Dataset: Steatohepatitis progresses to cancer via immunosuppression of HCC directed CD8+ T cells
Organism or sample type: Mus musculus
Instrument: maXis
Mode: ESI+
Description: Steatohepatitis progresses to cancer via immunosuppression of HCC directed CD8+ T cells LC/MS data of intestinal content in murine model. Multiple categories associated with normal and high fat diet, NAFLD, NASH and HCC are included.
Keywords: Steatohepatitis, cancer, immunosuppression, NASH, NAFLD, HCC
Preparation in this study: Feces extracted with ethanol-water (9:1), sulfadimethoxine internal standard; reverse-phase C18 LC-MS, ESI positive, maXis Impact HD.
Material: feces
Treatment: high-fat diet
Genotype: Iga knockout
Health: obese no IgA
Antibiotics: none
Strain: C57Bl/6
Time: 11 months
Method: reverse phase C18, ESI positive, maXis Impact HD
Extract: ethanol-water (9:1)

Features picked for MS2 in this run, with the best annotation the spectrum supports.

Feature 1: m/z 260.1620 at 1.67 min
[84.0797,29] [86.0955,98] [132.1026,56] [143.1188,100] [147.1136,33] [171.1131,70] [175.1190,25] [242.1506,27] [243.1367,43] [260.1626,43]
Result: Likely formula C11H21N3O4 ([M+H]+, ion C11H22N3O4+).

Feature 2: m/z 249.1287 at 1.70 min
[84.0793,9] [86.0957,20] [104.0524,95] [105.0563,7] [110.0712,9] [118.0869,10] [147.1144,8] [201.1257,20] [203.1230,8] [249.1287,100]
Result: Tentative: met-val (C10H20N2O3S, [M+H]+), CSCCC(N)C(=O)NC(C(=O)O)C(C)C, or a close isomer.

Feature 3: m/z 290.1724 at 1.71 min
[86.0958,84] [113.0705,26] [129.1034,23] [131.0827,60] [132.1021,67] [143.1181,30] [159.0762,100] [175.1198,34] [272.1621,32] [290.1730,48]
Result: Likely formula C12H23N3O5 ([M+H]+, ion C12H24N3O5+).

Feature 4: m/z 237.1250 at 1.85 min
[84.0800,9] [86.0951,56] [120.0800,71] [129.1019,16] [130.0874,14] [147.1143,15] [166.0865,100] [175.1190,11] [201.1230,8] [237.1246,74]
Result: Likely formula C12H16N2O3 ([M+H]+, ion C12H17N2O3+).
Possible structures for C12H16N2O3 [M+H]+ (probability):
  Ala-phe, CC(N)C(=O)NC(Cc1ccccc1)C(=O)O, p=26%
  beta-Ala-Phe, NCCC(=O)NC(Cc1ccccc1)C(=O)O, p=5%
  2-[[2-(methylamino)acetyl]amino]-3-phenylpropanoic acid, CNCC(=O)NC(Cc1ccccc1)C(=O)O (in silico), p=3%
  not listed, p=66%

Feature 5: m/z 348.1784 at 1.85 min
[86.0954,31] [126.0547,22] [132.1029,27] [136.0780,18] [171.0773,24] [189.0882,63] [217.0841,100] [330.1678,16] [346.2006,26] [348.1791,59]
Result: Likely formula C14H25N3O7 ([M+H]+, ion C14H26N3O7+).

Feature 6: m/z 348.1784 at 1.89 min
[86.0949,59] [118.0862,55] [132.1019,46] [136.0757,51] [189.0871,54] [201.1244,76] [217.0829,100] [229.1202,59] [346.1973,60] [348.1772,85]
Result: Likely formula C14H25N3O7 ([M+H]+, ion C14H26N3O7+).

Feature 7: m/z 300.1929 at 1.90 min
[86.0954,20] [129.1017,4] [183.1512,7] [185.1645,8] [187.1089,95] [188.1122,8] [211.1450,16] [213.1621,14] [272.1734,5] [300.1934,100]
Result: Likely formula C14H25N3O4 ([M+H]+, ion C14H26N3O4+).
Possible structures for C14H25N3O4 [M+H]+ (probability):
  Ile-Pro-Ala, CCC(C)C(N)C(=O)N1CCCC1C(=O)NC(C)C(=O)O, p=15%
  Leu-Pro-Ala, CC(C)CC(N)C(=O)N1CCCC1C(=O)NC(C)C(=O)O, p=10%
  not listed, p=75%

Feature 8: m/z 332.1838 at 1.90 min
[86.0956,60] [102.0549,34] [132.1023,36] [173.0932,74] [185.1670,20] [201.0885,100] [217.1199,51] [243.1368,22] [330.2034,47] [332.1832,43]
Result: Likely formula C14H25N3O6 ([M+H]+, ion C14H26N3O6+).
Possible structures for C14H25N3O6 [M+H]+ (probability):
  Glu-Ala-Leu, CC(C)CC(NC(=O)C(C)NC(=O)C(N)CCC(=O)O)C(=O)O, p=7%
  Glu-Ala-Ile, CCC(C)C(NC(=O)C(C)NC(=O)C(N)CCC(=O)O)C(=O)O, p=4%
  not listed, p=89%
